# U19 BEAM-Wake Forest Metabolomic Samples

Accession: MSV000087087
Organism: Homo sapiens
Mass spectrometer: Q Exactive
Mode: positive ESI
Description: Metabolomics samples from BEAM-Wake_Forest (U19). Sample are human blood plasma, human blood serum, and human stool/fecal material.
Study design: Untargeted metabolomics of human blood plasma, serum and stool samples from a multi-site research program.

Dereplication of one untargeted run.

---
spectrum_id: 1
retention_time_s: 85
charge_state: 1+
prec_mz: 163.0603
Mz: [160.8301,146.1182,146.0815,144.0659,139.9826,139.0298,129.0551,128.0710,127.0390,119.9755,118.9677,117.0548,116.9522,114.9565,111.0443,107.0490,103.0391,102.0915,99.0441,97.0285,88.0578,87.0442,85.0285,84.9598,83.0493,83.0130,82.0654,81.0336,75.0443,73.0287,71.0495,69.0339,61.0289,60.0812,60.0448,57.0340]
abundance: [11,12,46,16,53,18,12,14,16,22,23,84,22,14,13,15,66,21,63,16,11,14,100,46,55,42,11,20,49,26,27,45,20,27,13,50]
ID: The ion is C6H11O5+. (p = 1.00).
Peaks:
57.0340 C3H5O+
61.0289 C2H5O2+
69.0339 C4H5O+
71.0495 C4H7O+
73.0287 C3H5O2+
75.0443 C3H7O2+
81.0336 C5H5O+
83.0130 C4H3O2+
83.0493 C5H7O+
85.0285 C4H5O2+
87.0442 C4H7O2+
97.0285 C5H5O2+
99.0441 C5H7O2+
103.0391 C4H7O3+
117.0548 C5H9O3+
127.0390 C6H7O3+

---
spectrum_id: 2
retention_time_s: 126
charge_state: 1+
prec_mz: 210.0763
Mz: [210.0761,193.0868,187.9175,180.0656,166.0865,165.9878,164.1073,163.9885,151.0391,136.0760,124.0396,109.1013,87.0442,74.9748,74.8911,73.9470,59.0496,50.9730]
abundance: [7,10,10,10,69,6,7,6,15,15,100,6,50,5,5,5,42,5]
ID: The ion is C10H12NO4+. (p = 0.98).
Peaks:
59.0496 C3H7O+
87.0442 C4H7O2+
124.0396 C6H6NO2+
136.0760 C8H10NO+
151.0391 C8H7O3+
166.0865 C9H12NO2+
180.0656 C9H10NO3+
210.0761 C10H12NO4+ precursor

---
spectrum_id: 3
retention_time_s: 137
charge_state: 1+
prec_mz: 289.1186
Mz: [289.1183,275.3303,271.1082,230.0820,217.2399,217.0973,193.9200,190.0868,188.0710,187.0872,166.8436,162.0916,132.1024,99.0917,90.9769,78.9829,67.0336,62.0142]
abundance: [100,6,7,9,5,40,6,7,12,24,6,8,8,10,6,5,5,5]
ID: Ion C15H17N2O4+, likely [M+H]+ of C15H16N2O4; structure open. (p = 0.80).
Peaks:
99.0917 C5H11N2+
162.0916 C10H12NO+
187.0872 C11H11N2O+
188.0710 C11H10NO2+
190.0868 C11H12NO2+
217.0973 C12H13N2O2+
230.0820 C13H12NO3+
271.1082 C15H15N2O3+
289.1183 C15H17N2O4+ precursor

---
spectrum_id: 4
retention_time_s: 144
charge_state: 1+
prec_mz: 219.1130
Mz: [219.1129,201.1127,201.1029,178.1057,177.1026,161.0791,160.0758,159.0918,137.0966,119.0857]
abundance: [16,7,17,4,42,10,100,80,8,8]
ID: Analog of C5:0 Serotonin (CCCCC(=O)NCCc1c[nH]c2ccc(O)cc12); mass difference -42.0470, -C3H6. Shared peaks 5, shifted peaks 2. That gives C12H14N2O2 ([M+H]+). The formula is firmer than the structure.
Peaks:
159.0918 C10H11N2+
160.0758 C10H10NO+
177.1026 C10H13N2O+
201.1029 C12H13N2O+
219.1129 C12H15N2O2+ precursor

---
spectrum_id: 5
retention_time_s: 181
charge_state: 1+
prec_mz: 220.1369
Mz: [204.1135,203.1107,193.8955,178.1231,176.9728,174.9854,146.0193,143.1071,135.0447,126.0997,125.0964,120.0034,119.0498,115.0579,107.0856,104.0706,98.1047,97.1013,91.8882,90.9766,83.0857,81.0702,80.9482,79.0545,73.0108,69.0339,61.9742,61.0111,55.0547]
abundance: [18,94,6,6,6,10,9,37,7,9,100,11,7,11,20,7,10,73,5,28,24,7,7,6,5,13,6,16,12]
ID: The ion is C10H22NO2S+. (p = 0.96).
Peaks:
55.0547 C4H7+
61.0111 C2H5S+
69.0339 C4H5O+
73.0108 C3H5S+
79.0545 C6H7+
81.0702 C6H9+
83.0857 C6H11+
97.1013 C7H13+
104.0706 C4H10NO2+
107.0856 C8H11+
115.0579 C6H11S+
125.0964 C8H13O+
143.1071 C8H15O2+
203.1107 C10H19O2S+

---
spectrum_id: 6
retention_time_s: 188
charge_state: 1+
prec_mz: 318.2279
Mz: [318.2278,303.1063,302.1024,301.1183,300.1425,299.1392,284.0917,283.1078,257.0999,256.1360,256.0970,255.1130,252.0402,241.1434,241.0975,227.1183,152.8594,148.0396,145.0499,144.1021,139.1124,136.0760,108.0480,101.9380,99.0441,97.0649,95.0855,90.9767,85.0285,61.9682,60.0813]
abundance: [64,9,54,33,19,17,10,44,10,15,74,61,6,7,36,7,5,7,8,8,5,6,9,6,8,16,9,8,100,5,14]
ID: CAR 9:0;O, C16H31NO5, [M+H]+; acylcarnitine by its class-specific fragments.
Peaks:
60.0813 C3H10N+
85.0285 C4H5O2+
95.0855 C7H11+
97.0649 C6H9O+
99.0441 C5H7O2+
136.0760 C8H10NO+
139.1124 C9H15O+
144.1021 C7H14NO2+
145.0499 C6H9O4+
241.1434 C13H21O4+
318.2278 C16H32NO5+ precursor

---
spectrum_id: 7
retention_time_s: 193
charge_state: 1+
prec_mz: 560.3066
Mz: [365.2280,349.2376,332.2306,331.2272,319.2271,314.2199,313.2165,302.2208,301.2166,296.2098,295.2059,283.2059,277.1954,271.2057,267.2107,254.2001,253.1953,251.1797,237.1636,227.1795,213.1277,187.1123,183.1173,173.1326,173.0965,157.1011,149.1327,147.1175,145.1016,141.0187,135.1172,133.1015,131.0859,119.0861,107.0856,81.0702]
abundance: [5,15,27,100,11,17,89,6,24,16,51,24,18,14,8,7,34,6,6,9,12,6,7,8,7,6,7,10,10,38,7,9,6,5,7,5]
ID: Ion C27H46NO11+, likely [M+NH4]+ of C27H42O11; structure open. (p = 0.90).
Structure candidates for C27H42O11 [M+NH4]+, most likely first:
0.12 CC12CCC(OC3OC(C(=O)O)C(O)C(O)C3O)CC1CCC1C2C(O)CC2(C)C1CCC2(O)C(=O)CO
0.09 Cortolone-3-glucuronide, CC12CC(OC3OC(C(=O)O)C(O)C(O)C3O)CCC1CCC1C2C(=O)CC2(C)C1CCC2(O)C(O)CO
0.79 not listed
Peaks:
81.0702 C6H9+
107.0856 C8H11+
119.0861 C9H11+
131.0859 C10H11+
133.1015 C10H13+
135.1172 C10H15+
141.0187 C6H5O4+
145.1016 C11H13+
147.1175 C11H15+
149.1327 C11H17+
157.1011 C12H13+
173.0965 C12H13O+
173.1326 C13H17+
183.1173 C14H15+
187.1123 C13H15O+
213.1277 C15H17O+
227.1795 C17H23+
237.1636 C18H21+
251.1797 C19H23+
253.1953 C19H25+
267.2107 C20H27+
271.2057 C19H27O+
277.1954 C21H25+
283.2059 C20H27O+
295.2059 C21H27O+
301.2166 C20H29O2+
319.2271 C20H31O3+
331.2272 C21H31O3+
349.2376 C21H33O4+

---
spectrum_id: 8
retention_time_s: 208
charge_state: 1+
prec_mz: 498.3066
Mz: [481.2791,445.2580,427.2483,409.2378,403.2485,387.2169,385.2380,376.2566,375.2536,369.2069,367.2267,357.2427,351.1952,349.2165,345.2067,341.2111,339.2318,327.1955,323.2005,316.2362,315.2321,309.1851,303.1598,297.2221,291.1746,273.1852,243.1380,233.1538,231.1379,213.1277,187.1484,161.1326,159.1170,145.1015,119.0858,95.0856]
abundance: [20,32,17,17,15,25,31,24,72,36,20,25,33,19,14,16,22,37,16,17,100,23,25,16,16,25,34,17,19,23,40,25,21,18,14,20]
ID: The ion is C26H44NO8+. (p = 0.93).
Peaks:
95.0856 C7H11+
119.0858 C9H11+
145.1015 C11H13+
159.1170 C12H15+
161.1326 C12H17+
187.1484 C14H19+
213.1277 C15H17O+
231.1379 C15H19O2+
233.1538 C15H21O2+
243.1380 C16H19O2+
273.1852 C18H25O2+
315.2321 C21H31O2+
339.2318 C23H31O2+
349.2165 C24H29O2+
351.1952 C23H27O3+
357.2427 C23H33O3+
367.2267 C24H31O3+
369.2069 C23H29O4+
375.2536 C23H35O4+
385.2380 C24H33O4+
387.2169 C23H31O5+
403.2485 C24H35O5+
409.2378 C26H33O4+
427.2483 C26H35O5+
445.2580 C26H37O6+
481.2791 C26H41O8+

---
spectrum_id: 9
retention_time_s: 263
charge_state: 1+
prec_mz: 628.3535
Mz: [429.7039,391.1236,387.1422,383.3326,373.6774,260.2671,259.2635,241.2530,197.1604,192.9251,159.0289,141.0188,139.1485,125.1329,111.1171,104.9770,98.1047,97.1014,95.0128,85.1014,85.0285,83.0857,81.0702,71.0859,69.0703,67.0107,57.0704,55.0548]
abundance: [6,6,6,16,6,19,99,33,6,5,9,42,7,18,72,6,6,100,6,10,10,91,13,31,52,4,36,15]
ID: Ion C28H54NO14+, likely [M+NH4]+ of C28H50O14; structure open. (p = 0.98).
Peaks:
55.0548 C4H7+
57.0704 C4H9+
69.0703 C5H9+
71.0859 C5H11+
81.0702 C6H9+
83.0857 C6H11+
85.0285 C4H5O2+
85.1014 C6H13+
95.0128 C5H3O2+
97.1014 C7H13+
111.1171 C8H15+
125.1329 C9H17+
139.1485 C10H19+
141.0188 C6H5O4+
159.0289 C6H7O5+
241.2530 C16H33O+
259.2635 C16H35O2+
383.3326 C27H43O+

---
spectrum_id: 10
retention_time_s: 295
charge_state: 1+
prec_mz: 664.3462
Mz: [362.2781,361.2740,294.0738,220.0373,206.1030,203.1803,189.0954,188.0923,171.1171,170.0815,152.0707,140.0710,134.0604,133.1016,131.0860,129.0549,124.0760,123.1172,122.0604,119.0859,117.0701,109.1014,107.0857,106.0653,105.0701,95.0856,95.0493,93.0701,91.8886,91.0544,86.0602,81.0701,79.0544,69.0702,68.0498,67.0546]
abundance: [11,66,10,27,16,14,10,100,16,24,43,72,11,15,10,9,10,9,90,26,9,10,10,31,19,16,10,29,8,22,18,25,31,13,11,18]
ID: Ion C31H55NO12P+, likely [M+H]+ of C31H54NO12P; structure open. (p = 0.93).
Structure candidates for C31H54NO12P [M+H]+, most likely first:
0.14 CCCCCC=CCC=CCC=CCC=CCCCC(=O)OC(CO)COP(=O)(O)OCCNCC1(O)OCC(O)C(O)C1O (in silico)
0.08 CCCCCC=CCC=CCC=CCC=CCCCC(=O)OCC(O)COP(=O)(O)OCCNCC1(O)OCC(O)C(O)C1O (in silico)
0.78 not listed
Peaks:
67.0546 C5H7+
68.0498 C4H6N+
69.0702 C5H9+
79.0544 C6H7+
81.0701 C6H9+
86.0602 C4H8NO+
91.0544 C7H7+
93.0701 C7H9+
95.0493 C6H7O+
95.0856 C7H11+
105.0701 C8H9+
106.0653 C7H8N+
107.0857 C8H11+
109.1014 C8H13+
117.0701 C9H9+
119.0859 C9H11+
122.0604 C7H8NO+
123.1172 C9H15+
124.0760 C7H10NO+
129.0549 C6H9O3+
131.0860 C10H11+
133.1016 C10H13+
134.0604 C8H8NO+
140.0710 C7H10NO2+
152.0707 C8H10NO2+
170.0815 C8H12NO3+
171.1171 C13H15+
188.0923 C8H14NO4+
203.1803 C15H23+
206.1030 C8H16NO5+
220.0373 C7H11NO5P+
294.0738 C10H17NO7P+
361.2740 C23H37O3+

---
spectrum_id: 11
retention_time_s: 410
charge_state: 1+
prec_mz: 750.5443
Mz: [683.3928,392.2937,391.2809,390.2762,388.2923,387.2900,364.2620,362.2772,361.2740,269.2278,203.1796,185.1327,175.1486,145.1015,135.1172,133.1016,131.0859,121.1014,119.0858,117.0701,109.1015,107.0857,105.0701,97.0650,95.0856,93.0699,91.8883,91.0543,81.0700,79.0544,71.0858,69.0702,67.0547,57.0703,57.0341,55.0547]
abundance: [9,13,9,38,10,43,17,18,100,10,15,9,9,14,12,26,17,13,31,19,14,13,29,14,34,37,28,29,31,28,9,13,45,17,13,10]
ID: Tentative: PE O-38:6 (C43H76NO7P, [M+H]+).
Peaks:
67.0547 C5H7+
79.0544 C6H7+
81.0700 C6H9+
91.0543 C7H7+
93.0699 C7H9+
95.0856 C7H11+
97.0650 C6H9O+
105.0701 C8H9+
107.0857 C8H11+
109.1015 C8H13+
117.0701 C9H9+
119.0858 C9H11+
121.1014 C9H13+
131.0859 C10H11+
133.1016 C10H13+
135.1172 C10H15+
145.1015 C11H13+
185.1327 C14H17+
203.1796 C15H23+
269.2278 C20H29+
361.2740 C23H37O3+
364.2620 C18H39NO4P+
387.2900 C25H39O3+
390.2762 C24H38O4+•

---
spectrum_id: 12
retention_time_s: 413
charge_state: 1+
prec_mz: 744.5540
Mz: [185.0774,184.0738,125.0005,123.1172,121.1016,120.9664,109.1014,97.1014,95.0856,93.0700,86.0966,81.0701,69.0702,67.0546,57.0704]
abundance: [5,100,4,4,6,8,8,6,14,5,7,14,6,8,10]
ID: The ion is C41H79NO8P+. (p = 0.95).
Peaks:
57.0704 C4H9+
67.0546 C5H7+
69.0702 C5H9+
81.0701 C6H9+
86.0966 C5H12N+
93.0700 C7H9+
95.0856 C7H11+
97.1014 C7H13+
109.1014 C8H13+
121.1016 C9H13+
123.1172 C9H15+
125.0005 C2H6O4P+
184.0738 C5H15NO4P+

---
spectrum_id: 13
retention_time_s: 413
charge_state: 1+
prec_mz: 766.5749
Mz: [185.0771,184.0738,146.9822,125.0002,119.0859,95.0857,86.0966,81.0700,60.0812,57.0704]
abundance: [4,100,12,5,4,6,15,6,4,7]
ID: The ion is C44H81NO7P+. (p = 0.99).
Peaks:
57.0704 C4H9+
60.0812 C3H10N+
81.0700 C6H9+
86.0966 C5H12N+
95.0857 C7H11+
119.0859 C9H11+
125.0002 C2H6O4P+
184.0738 C5H15NO4P+

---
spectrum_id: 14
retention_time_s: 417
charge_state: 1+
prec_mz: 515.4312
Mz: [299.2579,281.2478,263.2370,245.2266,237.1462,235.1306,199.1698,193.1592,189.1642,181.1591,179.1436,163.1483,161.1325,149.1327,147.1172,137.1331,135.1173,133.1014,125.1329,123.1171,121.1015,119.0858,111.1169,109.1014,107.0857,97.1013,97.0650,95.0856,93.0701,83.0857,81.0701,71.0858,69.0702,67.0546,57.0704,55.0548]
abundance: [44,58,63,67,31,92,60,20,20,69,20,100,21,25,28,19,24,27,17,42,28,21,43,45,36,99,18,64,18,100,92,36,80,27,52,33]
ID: Ion C30H59O6+; neutral C30H58O6, RDBE 2; structure open.
Peaks:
55.0548 C4H7+
57.0704 C4H9+
67.0546 C5H7+
69.0702 C5H9+
71.0858 C5H11+
81.0701 C6H9+
83.0857 C6H11+
93.0701 C7H9+
95.0856 C7H11+
97.0650 C6H9O+
97.1013 C7H13+
107.0857 C8H11+
109.1014 C8H13+
111.1169 C8H15+
119.0858 C9H11+
121.1015 C9H13+
123.1171 C9H15+
125.1329 C9H17+
133.1014 C10H13+
135.1173 C10H15+
137.1331 C10H17+
147.1172 C11H15+
149.1327 C11H17+
161.1325 C12H17+
163.1483 C12H19+
179.1436 C12H19O+
181.1591 C12H21O+
189.1642 C14H21+
193.1592 C13H21O+
199.1698 C12H23O2+
245.2266 C18H29+
263.2370 C18H31O+
281.2478 C18H33O2+
299.2579 C18H35O3+
